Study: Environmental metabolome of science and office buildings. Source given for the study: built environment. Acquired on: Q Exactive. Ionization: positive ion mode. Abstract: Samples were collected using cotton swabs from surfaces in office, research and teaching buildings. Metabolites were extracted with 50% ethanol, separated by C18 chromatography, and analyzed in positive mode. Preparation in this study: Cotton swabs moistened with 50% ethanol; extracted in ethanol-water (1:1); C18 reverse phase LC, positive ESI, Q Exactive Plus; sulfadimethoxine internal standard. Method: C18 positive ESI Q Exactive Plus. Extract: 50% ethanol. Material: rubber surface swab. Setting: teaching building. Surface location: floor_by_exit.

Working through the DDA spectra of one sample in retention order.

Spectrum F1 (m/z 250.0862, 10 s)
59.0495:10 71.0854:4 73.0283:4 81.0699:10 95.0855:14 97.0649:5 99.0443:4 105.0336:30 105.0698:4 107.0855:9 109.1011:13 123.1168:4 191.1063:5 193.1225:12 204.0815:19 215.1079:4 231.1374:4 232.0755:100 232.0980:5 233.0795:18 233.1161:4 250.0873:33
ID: Likely formula C16H11NO2 ([M+H]+, ion C16H12NO2+).
Assigned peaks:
- 250.0873: C16H12NO2+ (precursor)
- 232.0755: C16H10NO+ loss of H2O
- 204.0815: C15H10N+ loss of CH2O2
- 105.0336: C7H5O+ loss of C9H7NO
- 73.0283: C3H5O2+ loss of C13H7N

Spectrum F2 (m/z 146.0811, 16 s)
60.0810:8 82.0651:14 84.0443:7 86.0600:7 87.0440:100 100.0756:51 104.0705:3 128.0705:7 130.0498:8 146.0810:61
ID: Likely formula C6H11NO3 ([M+H]+, ion C6H12NO3+). Class: Carboxylic acids and derivatives.
Chance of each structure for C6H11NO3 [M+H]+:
- CN1CC(O)CC1C(=O)O: 0.11
- O=C(O)C1CCC(O)CN1: 0.03
- other: 0.86
Assigned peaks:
- 146.0810: C6H12NO3+ (precursor)
- 130.0498: C5H8NO3+ loss of CH4
- 128.0705: C6H10NO2+ loss of H2O
- 100.0756: C5H10NO+ loss of CH2O2
- 87.0440: C4H7O2+ loss of C2H5NO
- 86.0600: C4H8NO+ loss of C2H4O2
- 84.0443: C4H6NO+ loss of C2H6O2
- 82.0651: C5H8N+ loss of CH2O2 + H2O
- 60.0810: C3H10N+ loss of C3H2O3

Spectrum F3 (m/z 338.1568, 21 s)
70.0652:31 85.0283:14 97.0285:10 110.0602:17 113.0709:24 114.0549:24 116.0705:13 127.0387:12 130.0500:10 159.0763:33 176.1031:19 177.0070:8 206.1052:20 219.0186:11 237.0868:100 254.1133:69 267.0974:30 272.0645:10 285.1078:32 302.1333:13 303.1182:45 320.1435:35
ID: Likely formula C12H23N3O8 ([M+H]+, ion C12H24N3O8+).
Chance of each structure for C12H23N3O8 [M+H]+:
- NC(=O)NCCCC(NCC(=O)C(O)C(O)C(O)CO)C(=O)O (in silico): 0.12
- NC(=O)NCCCC(NCC1(O)OC(CO)C(O)C1O)C(=O)O (in silico): 0.03
- other: 0.85
Assigned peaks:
- 303.1182: C12H19N2O7+ loss of H2O + NH3
- 285.1078: C12H17N2O6+ loss of 2 H2O + NH3
- 267.0974: C12H15N2O5+ loss of H9NO3
- 254.1133: C11H16N3O4+ loss of CH8O4
- 237.0868: C11H13N2O4+ loss of CH11NO4
- 206.1052: C11H14N2O2+•
- 176.1031: C6H14N3O3+ loss of C6H10O5
- 159.0763: C6H11N2O3+ loss of C6H13NO5
- 130.0500: C5H8NO3+
- 127.0387: C6H7O3+
- 116.0705: C5H10NO2+
- 114.0549: C5H8NO2+
- 113.0709: C5H9N2O+
- 110.0602: C6H8NO+
- 97.0285: C5H5O2+
- 85.0283: C4H5O2+
- 70.0652: C4H8N+

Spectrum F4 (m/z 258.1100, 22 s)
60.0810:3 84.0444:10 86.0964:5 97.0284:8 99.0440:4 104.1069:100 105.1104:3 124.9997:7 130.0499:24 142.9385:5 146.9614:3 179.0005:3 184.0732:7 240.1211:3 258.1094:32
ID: Composition C8H21NO6P+; not identified further.
Assigned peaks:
- 258.1094: C8H21NO6P+ (precursor)
- 184.0732: C5H15NO4P+ loss of C3H6O2
- 130.0499: C5H8NO3+ loss of C3H13O3P
- 124.9997: C2H6O4P+ loss of C6H15NO2
- 104.1069: C5H14NO+ loss of C3H7O5P
- 97.0284: C5H5O2+ loss of C3H16NO4P
- 86.0964: C5H12N+ loss of C3H9O6P
- 84.0444: C4H6NO+ loss of C4H15O5P

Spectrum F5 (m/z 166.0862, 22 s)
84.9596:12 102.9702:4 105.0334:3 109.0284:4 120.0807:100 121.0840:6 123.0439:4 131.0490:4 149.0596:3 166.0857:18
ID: Level 3: C9H11NO2 | [M+H]+ | Phenylalanine or isomer | NC(Cc1ccccc1)C(=O)O. Compound class: Organic acids and derivatives > Carboxylic acids and derivatives.
Assigned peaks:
- 166.0857: C9H12NO2+ (precursor)
- 149.0596: C9H9O2+ loss of NH3
- 131.0490: C9H7O+ loss of H2O + NH3
- 120.0807: C8H10N+ loss of CH2O2

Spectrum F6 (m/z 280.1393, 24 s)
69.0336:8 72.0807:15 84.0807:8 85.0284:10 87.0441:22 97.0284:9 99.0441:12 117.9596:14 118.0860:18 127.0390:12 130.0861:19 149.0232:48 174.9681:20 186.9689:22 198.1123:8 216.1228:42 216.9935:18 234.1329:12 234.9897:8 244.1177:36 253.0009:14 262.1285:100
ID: Likely formula C11H21NO7 ([M+H]+, ion C11H22NO7+). Class: Carboxylic acids and derivatives.
Assigned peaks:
- 262.1285: C11H20NO6+ loss of H2O
- 244.1177: C11H18NO5+ loss of 2 H2O
- 234.1329: C10H20NO5+ loss of CH2O2
- 216.1228: C10H18NO4+ loss of CH2O2 + H2O
- 198.1123: C10H16NO3+ loss of CH6O4
- 149.0232: C8H5O3+ loss of C3H17NO4
- 130.0861: C6H12NO2+ loss of C5H10O5
- 127.0390: C6H7O3+ loss of C5H15NO4
- 118.0860: C5H12NO2+ loss of C6H10O5
- 99.0441: C5H7O2+ loss of C6H15NO5
- 97.0284: C5H5O2+ loss of C6H17NO5
- 87.0441: C4H7O2+ loss of C7H15NO5
- 85.0284: C4H5O2+ loss of C7H17NO5
- 84.0807: C5H10N+ loss of C6H12O7
- 72.0807: C4H10N+
- 69.0336: C4H5O+

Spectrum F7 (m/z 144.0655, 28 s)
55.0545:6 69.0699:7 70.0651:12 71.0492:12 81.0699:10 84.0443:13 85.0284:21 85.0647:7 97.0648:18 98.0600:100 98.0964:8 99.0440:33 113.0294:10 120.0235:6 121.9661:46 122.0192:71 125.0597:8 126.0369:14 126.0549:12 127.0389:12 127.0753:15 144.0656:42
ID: Composition C6H10NO3+; not identified further.
Assigned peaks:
- 144.0656: C6H10NO3+ (precursor)
- 127.0389: C6H7O3+ loss of NH3
- 126.0549: C6H8NO2+ loss of H2O
- 99.0440: C5H7O2+ loss of CH3NO
- 98.0600: C5H8NO+ loss of CH2O2
- 85.0647: C5H9O+ loss of CHNO2
- 85.0284: C4H5O2+ loss of C2H5NO
- 84.0443: C4H6NO+ loss of C2H4O2
- 71.0492: C4H7O+ loss of C2H3NO2
- 70.0651: C4H8N+ loss of C2H2O3
- 69.0699: C5H9+ loss of CHNO3
- 55.0545: C4H7+ loss of C2H3NO3

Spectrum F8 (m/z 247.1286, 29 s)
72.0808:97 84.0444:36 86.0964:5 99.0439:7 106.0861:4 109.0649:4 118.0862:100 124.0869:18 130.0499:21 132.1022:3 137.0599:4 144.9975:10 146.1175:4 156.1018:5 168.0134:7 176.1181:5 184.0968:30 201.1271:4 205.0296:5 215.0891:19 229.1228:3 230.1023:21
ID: Level 3: related to the [M+H]+ ion of gamma-Glutamylleucine, CC(C)CC(N=C(O)CCC(N)C(=O)O)C(=O)O, with -CH2 (-14.0157 Da). 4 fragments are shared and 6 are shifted. Formula C10H18N2O5, [M+H]+. Probably one CH2 fewer (demethylated form or lower homolog); the site is not known. The scaffold is a hypothesis.
Assigned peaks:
- 230.1023: C10H16NO5+ loss of NH3
- 184.0968: C9H14NO3+ loss of CH5NO2
- 156.1018: C8H14NO2+ loss of C2H5NO3
- 132.1022: C6H14NO2+ loss of C4H5NO3
- 130.0499: C5H8NO3+ loss of C5H11NO2
- 118.0862: C5H12NO2+ loss of C5H7NO3
- 86.0964: C5H12N+ loss of C5H7NO5
- 84.0444: C4H6NO+ loss of C6H13NO4
- 72.0808: C4H10N+ loss of C6H9NO5

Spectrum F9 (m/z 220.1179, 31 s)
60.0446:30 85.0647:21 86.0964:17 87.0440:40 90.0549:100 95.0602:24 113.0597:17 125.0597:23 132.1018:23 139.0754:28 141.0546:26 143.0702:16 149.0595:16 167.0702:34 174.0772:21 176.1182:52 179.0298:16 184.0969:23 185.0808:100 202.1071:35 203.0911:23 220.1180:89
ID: Composition C9H18NO5+; not identified further.
Assigned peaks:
- 220.1180: C9H18NO5+ (precursor)
- 203.0911: C9H15O5+ loss of NH3
- 202.1071: C9H16NO4+ loss of H2O
- 185.0808: C9H13O4+ loss of H2O + NH3
- 184.0969: C9H14NO3+ loss of 2 H2O
- 167.0702: C9H11O3+ loss of 2 H2O + NH3
- 149.0595: C9H9O2+ loss of H9NO3
- 143.0702: C7H11O3+ loss of C2H7NO2
- 141.0546: C7H9O3+ loss of C2H9NO2
- 139.0754: C8H11O2+ loss of CH7NO3
- 132.1018: C6H14NO2+ loss of C3H4O3
- 125.0597: C7H9O2+ loss of C2H9NO3
- 113.0597: C6H9O2+ loss of C3H9NO3
- 90.0549: C3H8NO2+ loss of C6H10O3
- 87.0440: C4H7O2+ loss of C5H11NO3
- 86.0964: C5H12N+ loss of C4H6O5
- 85.0647: C5H9O+ loss of C4H9NO4
- 60.0446: C2H6NO+ loss of C7H12O4

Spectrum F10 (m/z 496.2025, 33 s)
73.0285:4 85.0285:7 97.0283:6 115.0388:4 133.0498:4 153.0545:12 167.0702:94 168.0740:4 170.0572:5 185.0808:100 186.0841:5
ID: Level 3: C20H30O13 | [M+NH4]+ | 2-[(3,4,5-trihydroxyoxan-2-yl)oxymethyl]-6-(3,4,5-trimethoxyphenoxy)oxane-3,4,5-triol or isomer | COc1cc(OC2OC(COC3OCC(O)C(O)C3O)C(O)C(O)C2O)cc(OC)c1OC Alternative with the same formula: Kelampayoside A (COc1cc(OC2OC(COC3OCC(O)(CO)C3O)C(O)C(O)C2O)cc(OC)c1OC). Compound class: Organic oxygen compounds / Organooxygen compounds.
Assigned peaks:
- 185.0808: C9H13O4+
- 167.0702: C9H11O3+
- 153.0545: C8H9O3+
- 133.0498: C5H9O4+
- 115.0388: C5H7O3+
- 97.0283: C5H5O2+
- 85.0285: C4H5O2+
- 73.0285: C3H5O2+

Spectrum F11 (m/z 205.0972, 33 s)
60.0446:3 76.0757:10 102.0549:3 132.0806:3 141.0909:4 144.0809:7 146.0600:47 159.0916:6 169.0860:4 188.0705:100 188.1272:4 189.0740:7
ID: Formula C11H12N2O2, ion [M+H]+. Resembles Tryptophan (NC(Cc1c[nH]c2ccccc12)C(=O)O) but not peak for peak; possibly an isomer. The isomer O=C(O)CNCc1c[nH]c2ccccc12 fits about as well. Belongs to Indoles and derivatives.
Assigned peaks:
- 188.0705: C11H10NO2+ loss of NH3
- 159.0916: C10H11N2+ loss of CH2O2
- 146.0600: C9H8NO+ loss of C2H5NO
- 144.0809: C10H10N+ loss of CH3NO2
- 132.0806: C9H10N+ loss of C2H3NO2

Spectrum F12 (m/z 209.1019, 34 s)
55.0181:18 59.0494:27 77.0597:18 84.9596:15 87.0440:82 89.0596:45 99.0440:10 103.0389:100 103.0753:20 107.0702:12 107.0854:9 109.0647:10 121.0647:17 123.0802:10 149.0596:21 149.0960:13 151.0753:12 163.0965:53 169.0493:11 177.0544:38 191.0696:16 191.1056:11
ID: Composition C8H17O6+; not identified further.
Assigned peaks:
- 163.0965: C7H15O4+ loss of CH2O2
- 109.0647: C7H9O+ loss of CH8O5
- 107.0702: C4H11O3+ loss of C4H6O3
- 103.0753: C5H11O2+ loss of C3H6O4
- 103.0389: C4H7O3+ loss of C4H10O3
- 99.0440: C5H7O2+ loss of C3H10O4
- 89.0596: C4H9O2+ loss of C4H8O4
- 87.0440: C4H7O2+ loss of C4H10O4
- 77.0597: C3H9O2+ loss of C5H8O4
- 59.0494: C3H7O+ loss of C5H10O5
- 55.0181: C3H3O+ loss of C5H14O5

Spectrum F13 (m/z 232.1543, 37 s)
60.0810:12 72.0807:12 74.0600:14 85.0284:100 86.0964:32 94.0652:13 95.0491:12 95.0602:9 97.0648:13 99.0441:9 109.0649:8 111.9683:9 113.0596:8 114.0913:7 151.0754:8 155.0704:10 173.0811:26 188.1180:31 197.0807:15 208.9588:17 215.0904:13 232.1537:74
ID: [M+H]+ of CAR 4:0, C11H21NO4 (rule-based lipid annotation). The spectrum gives chain length, not branching or attachment site.
Assigned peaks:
- 232.1537: C11H22NO4+ (precursor)
- 173.0811: C8H13O4+ loss of C3H9N
- 155.0704: C8H11O3+ loss of C3H11NO
- 151.0754: C9H11O2+ loss of C2H11NO2
- 114.0913: C6H12NO+ loss of C5H10O3
- 113.0596: C6H9O2+ loss of C5H13NO2
- 109.0649: C7H9O+ loss of C4H13NO3
- 99.0441: C5H7O2+ loss of C6H15NO2
- 97.0648: C6H9O+ loss of C5H13NO3
- 95.0491: C6H7O+ loss of C5H15NO3
- 94.0652: C6H8N+ loss of C5H14O4
- 86.0964: C5H12N+ loss of C6H10O4
- 85.0284: C4H5O2+ loss of C7H17NO2
- 74.0600: C3H8NO+ loss of C8H14O3
- 72.0807: C4H10N+ loss of C7H12O4
- 60.0810: C3H10N+ loss of C8H12O4

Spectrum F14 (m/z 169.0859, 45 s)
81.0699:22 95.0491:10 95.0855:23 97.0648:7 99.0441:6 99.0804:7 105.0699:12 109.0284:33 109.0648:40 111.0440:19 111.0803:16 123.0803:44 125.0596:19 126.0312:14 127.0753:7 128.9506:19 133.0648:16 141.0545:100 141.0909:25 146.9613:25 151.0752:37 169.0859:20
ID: Composition C9H13O3+; not identified further.
Assigned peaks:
- 169.0859: C9H13O3+ (precursor)
- 151.0752: C9H11O2+ loss of H2O
- 141.0909: C8H13O2+ loss of CO
- 141.0545: C7H9O3+ loss of C2H4
- 133.0648: C9H9O+ loss of 2 H2O
- 127.0753: C7H11O2+ loss of C2H2O
- 126.0312: C6H6O3+•
- 125.0596: C7H9O2+ loss of C2H4O
- 123.0803: C8H11O+ loss of CH2O2
- 111.0803: C7H11O+ loss of C2H2O2
- 111.0440: C6H7O2+ loss of C3H6O
- 109.0648: C7H9O+ loss of C2H4O2
- 109.0284: C6H5O2+ loss of C3H8O
- 105.0699: C8H9+ loss of CH2O2 + H2O
- 99.0804: C6H11O+ loss of C3H2O2
- 99.0441: C5H7O2+ loss of C4H6O
- 97.0648: C6H9O+ loss of C3H4O2
- 95.0855: C7H11+ loss of C2H2O3
- 95.0491: C6H7O+ loss of C3H6O2
- 81.0699: C6H9+ loss of C3H4O3

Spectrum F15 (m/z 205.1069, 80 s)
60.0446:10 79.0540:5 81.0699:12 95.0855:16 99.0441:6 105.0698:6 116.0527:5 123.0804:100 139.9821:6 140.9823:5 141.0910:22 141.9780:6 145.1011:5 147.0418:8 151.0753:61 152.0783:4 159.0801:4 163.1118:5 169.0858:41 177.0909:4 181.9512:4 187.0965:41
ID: Likely formula C9H16O5 ([M+H]+, ion C9H17O5+).
Assigned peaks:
- 187.0965: C9H15O4+ loss of H2O
- 169.0858: C9H13O3+ loss of 2 H2O
- 151.0753: C9H11O2+ loss of 3 H2O
- 141.0910: C8H13O2+ loss of CH2O2 + H2O
- 123.0804: C8H11O+ loss of CH6O4
- 105.0698: C8H9+ loss of CH8O5
- 99.0441: C5H7O2+ loss of C4H10O3
- 95.0855: C7H11+ loss of C2H6O5
- 81.0699: C6H9+ loss of C3H8O5
- 79.0540: C6H7+ loss of C3H10O5

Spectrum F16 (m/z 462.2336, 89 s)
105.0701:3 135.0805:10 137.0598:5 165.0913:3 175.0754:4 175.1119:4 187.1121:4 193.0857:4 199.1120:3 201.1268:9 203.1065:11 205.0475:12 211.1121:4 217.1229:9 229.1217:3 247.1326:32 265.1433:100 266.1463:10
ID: Likely formula C21H32O10 ([M+NH4]+, ion C21H36NO10+). Class: Prenol lipids.
Chance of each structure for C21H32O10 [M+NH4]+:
- dihydrophaseic acid 4-O-glucoside, CC(C=CC1(O)C2(C)COC1(C)CC(OC1OC(CO)C(O)C(O)C1O)C2)=CC(=O)O: 0.27
- CC1C2(OC3OC(CO)C(O)C(O)C3O)CC34CC(=O)OC3(CC(O)C4C)C1(C)CO2: 0.05
- other: 0.68
Assigned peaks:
- 265.1433: C15H21O4+ loss of C6H15NO6
- 247.1326: C15H19O3+
- 217.1229: C14H17O2+
- 211.1121: C15H15O+
- 203.1065: C13H15O2+
- 201.1268: C14H17O+
- 187.1121: C13H15O+
- 175.1119: C12H15O+
- 175.0754: C11H11O2+
- 137.0598: C8H9O2+
- 135.0805: C9H11O+

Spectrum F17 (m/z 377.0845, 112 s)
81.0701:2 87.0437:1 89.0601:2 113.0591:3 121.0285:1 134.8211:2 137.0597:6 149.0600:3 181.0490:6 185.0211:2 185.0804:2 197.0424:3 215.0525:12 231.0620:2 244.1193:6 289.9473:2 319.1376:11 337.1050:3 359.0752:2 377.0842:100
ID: [M+Na]+ of C16H18O9: Chlorogenic Acid, O=C(C=Cc1ccc(O)c(O)c1)OC1CC(O)(C(=O)O)CC(O)C1O, or an isomer much like it. Class: Organooxygen compounds.
Chance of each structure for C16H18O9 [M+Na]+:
- Chlorogenic Acid, O=C(C=Cc1ccc(O)c(O)c1)OC1CC(O)(C(=O)O)CC(O)C1O: 0.48
- Cryptochlorogenic acid, O=C(C=Cc1ccc(O)c(O)c1)OC1C(O)CC(O)(C(=O)O)CC1O: 0.18
- O=C(C=Cc1ccc(O)c(O)c1)OC1CC(O)C(C(=O)O)C(O)C1O: 0.04
- O=C(C=Cc1cc(O)cc(O)c1)OC1CC(O)(C(=O)O)CC(O)C1O: 0.04
- other: 0.26
Assigned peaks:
- 377.0842: C16H18NaO9+ (precursor)
- 231.0620: C11H12NaO4+ loss of C5H6O5
- 215.0525: C7H12NaO6+ loss of C9H6O3
- 197.0424: C7H10NaO5+ loss of C9H8O4
- 185.0804: C9H13O4+ loss of C7H5NaO5
- 185.0211: C9H6NaO3+ loss of C7H12O6
- 181.0490: C9H9O4+ loss of C7H9NaO5
- 149.0600: C9H9O2+
- 137.0597: C8H9O2+
- 121.0285: C7H5O2+
- 113.0591: C6H9O2+
- 89.0601: C4H9O2+
- 87.0437: C4H7O2+
- 81.0701: C6H9+

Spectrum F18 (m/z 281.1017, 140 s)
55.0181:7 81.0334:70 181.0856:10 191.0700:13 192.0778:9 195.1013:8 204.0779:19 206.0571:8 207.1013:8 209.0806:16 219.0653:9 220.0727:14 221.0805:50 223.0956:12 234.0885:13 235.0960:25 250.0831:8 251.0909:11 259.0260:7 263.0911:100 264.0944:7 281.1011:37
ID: Composition C14H17O6+; not identified further.
Assigned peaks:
- 281.1011: C14H17O6+ (precursor)
- 263.0911: C14H15O5+ loss of H2O
- 251.0909: C13H15O5+ loss of CH2O
- 235.0960: C13H15O4+ loss of CH2O2
- 234.0885: C13H14O4+•
- 223.0956: C12H15O4+ loss of C2H2O2
- 221.0805: C12H13O4+ loss of C2H4O2
- 220.0727: C12H12O4+•
- 219.0653: C12H11O4+ loss of C2H6O2
- 209.0806: C11H13O4+ loss of C3H4O2
- 207.1013: C12H15O3+ loss of C2H2O3
- 204.0779: C12H12O3+•
- 195.1013: C11H15O3+ loss of C3H2O3
- 191.0700: C11H11O3+ loss of C3H6O3
- 181.0856: C10H13O3+ loss of C4H4O3
- 81.0334: C5H5O+
- 55.0181: C3H3O+

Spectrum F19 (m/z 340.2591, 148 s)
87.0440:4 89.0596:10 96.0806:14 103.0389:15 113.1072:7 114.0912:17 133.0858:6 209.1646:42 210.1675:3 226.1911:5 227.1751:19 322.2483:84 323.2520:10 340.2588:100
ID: Composition C18H34N3O3+; not identified further.
Assigned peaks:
- 340.2588: C18H34N3O3+ (precursor)
- 322.2483: C18H32N3O2+ loss of H2O
- 227.1751: C12H23N2O2+ loss of C6H11NO
- 226.1911: C12H24N3O+ loss of C6H10O2
- 209.1646: C12H21N2O+ loss of C6H13NO2
- 114.0912: C6H12NO+
- 113.1072: C6H13N2+
- 103.0389: C4H7O3+
- 96.0806: C6H10N+
- 87.0440: C4H7O2+

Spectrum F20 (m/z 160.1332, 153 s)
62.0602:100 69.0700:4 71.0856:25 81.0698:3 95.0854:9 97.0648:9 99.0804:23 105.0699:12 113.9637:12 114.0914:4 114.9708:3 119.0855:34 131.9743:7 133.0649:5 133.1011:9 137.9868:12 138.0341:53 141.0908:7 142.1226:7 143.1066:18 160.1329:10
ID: Composition C8H18NO2+; not identified further.
Assigned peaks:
- 160.1329: C8H18NO2+ (precursor)
- 143.1066: C8H15O2+ loss of NH3
- 142.1226: C8H16NO+ loss of H2O
- 99.0804: C6H11O+ loss of C2H7NO
- 97.0648: C6H9O+ loss of C2H9NO
- 95.0854: C7H11+ loss of CH7NO2
- 71.0856: C5H11+ loss of C3H7NO2
- 62.0602: C2H8NO+ loss of C6H10O

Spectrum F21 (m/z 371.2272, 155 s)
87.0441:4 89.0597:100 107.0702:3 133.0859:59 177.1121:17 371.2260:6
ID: Composition C16H35O9+; not identified further. Class: Organooxygen compounds.
Assigned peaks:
- 371.2260: C16H35O9+ (precursor)
- 177.1121: C8H17O4+ loss of C8H18O5
- 133.0859: C6H13O3+
- 89.0597: C4H9O2+
- 87.0441: C4H7O2+

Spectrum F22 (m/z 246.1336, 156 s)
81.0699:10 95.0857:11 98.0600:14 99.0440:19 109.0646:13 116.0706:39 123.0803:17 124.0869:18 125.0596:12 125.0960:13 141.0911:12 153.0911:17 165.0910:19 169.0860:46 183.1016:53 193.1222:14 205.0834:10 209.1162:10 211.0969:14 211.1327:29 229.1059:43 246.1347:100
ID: Composition C11H20NO5+; not identified further.
Assigned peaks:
- 246.1347: C11H20NO5+ (precursor)
- 211.0969: C11H15O4+ loss of H2O + NH3
- 183.1016: C10H15O3+ loss of CH5NO2
- 169.0860: C9H13O3+ loss of C2H7NO2
- 165.0910: C10H13O2+ loss of CH7NO3
- 153.0911: C9H13O2+ loss of C2H7NO3
- 141.0911: C8H13O2+ loss of C3H7NO3
- 125.0960: C8H13O+ loss of C3H7NO4
- 125.0596: C7H9O2+ loss of C4H11NO3
- 123.0803: C8H11O+ loss of C3H9NO4
- 109.0646: C7H9O+ loss of C4H11NO4
- 99.0440: C5H7O2+ loss of C6H13NO3
- 95.0857: C7H11+ loss of C4H9NO5
- 81.0699: C6H9+ loss of C5H11NO5

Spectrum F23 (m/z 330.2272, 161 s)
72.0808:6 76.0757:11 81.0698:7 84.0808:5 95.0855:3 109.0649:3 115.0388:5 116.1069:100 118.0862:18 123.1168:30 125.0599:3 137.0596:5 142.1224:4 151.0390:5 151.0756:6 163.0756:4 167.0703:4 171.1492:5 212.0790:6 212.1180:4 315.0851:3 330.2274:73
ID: Likely formula C17H31NO5 ([M+H]+, ion C17H32NO5+). Class: Fatty Acyls.
Chance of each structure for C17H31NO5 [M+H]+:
- COCCN1C(C)(C)CC(OC(=O)CCCC(=O)O)CC1(C)C (in silico): 0.09
- COCCN1C(C)(C)CC(OC(=O)CCC(=O)OC)CC1(C)C (in silico): 0.06
- other: 0.85
Assigned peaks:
- 330.2274: C17H32NO5+ (precursor)
- 167.0703: C9H11O3+ loss of C8H21NO2
- 151.0756: C9H11O2+ loss of C8H21NO3
- 151.0390: C8H7O3+ loss of C9H25NO2
- 142.1224: C8H16NO+ loss of C9H16O4
- 137.0596: C8H9O2+ loss of C9H23NO3
- 123.1168: C9H15+
- 118.0862: C5H12NO2+
- 116.1069: C6H14NO+
- 115.0388: C5H7O3+
- 84.0808: C5H10N+
- 81.0698: C6H9+
- 76.0757: C3H10NO+
- 72.0808: C4H10N+

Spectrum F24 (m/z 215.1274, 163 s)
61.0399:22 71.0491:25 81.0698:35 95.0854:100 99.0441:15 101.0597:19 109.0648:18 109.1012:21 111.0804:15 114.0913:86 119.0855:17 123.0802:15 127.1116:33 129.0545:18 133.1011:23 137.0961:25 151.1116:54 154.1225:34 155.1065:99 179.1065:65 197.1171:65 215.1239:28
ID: Composition C11H19O4+; not identified further. May be an in-source fragment.
Assigned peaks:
- 197.1171: C11H17O3+ loss of H2O
- 179.1065: C11H15O2+ loss of 2 H2O
- 155.1065: C9H15O2+ loss of C2H4O2
- 151.1116: C10H15O+ loss of CH2O2 + H2O
- 137.0961: C9H13O+ loss of C2H6O3
- 133.1011: C10H13+ loss of CH6O4
- 129.0545: C6H9O3+ loss of C5H10O
- 127.1116: C8H15O+ loss of C3H4O3
- 123.0802: C8H11O+ loss of C3H8O3
- 119.0855: C9H11+ loss of C2H8O4
- 111.0804: C7H11O+ loss of C4H8O3
- 109.1012: C8H13+ loss of C3H6O4
- 109.0648: C7H9O+ loss of C4H10O3
- 101.0597: C5H9O2+ loss of C6H10O2
- 99.0441: C5H7O2+ loss of C6H12O2
- 95.0854: C7H11+ loss of C4H8O4
- 81.0698: C6H9+ loss of C5H10O4
- 71.0491: C4H7O+ loss of C7H12O3

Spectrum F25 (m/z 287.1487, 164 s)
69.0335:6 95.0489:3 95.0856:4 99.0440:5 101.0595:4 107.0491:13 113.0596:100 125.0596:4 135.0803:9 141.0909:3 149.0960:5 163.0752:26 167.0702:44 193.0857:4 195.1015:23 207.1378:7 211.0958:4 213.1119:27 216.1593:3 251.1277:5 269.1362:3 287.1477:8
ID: Tentative composition C14H23O6+.
Chance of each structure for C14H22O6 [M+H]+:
- C=C(C)C(=O)OCCOCCOCCOC(=O)C(=C)C: 0.11
- other: 0.89
Assigned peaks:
- 287.1477: C14H23O6+ (precursor)
- 251.1277: C14H19O4+ loss of 2 H2O
- 213.1119: C11H17O4+ loss of C3H6O2
- 207.1378: C13H19O2+ loss of CH4O4
- 195.1015: C11H15O3+ loss of C3H8O3
- 193.0857: C11H13O3+ loss of C3H10O3
- 167.0702: C9H11O3+ loss of C5H12O3
- 149.0960: C10H13O+ loss of C4H10O5
- 135.0803: C9H11O+ loss of C5H12O5
- 113.0596: C6H9O2+ loss of C8H14O4
- 107.0491: C7H7O+ loss of C7H16O5
- 101.0595: C5H9O2+ loss of C9H14O4
- 99.0440: C5H7O2+ loss of C9H16O4
- 69.0335: C4H5O+
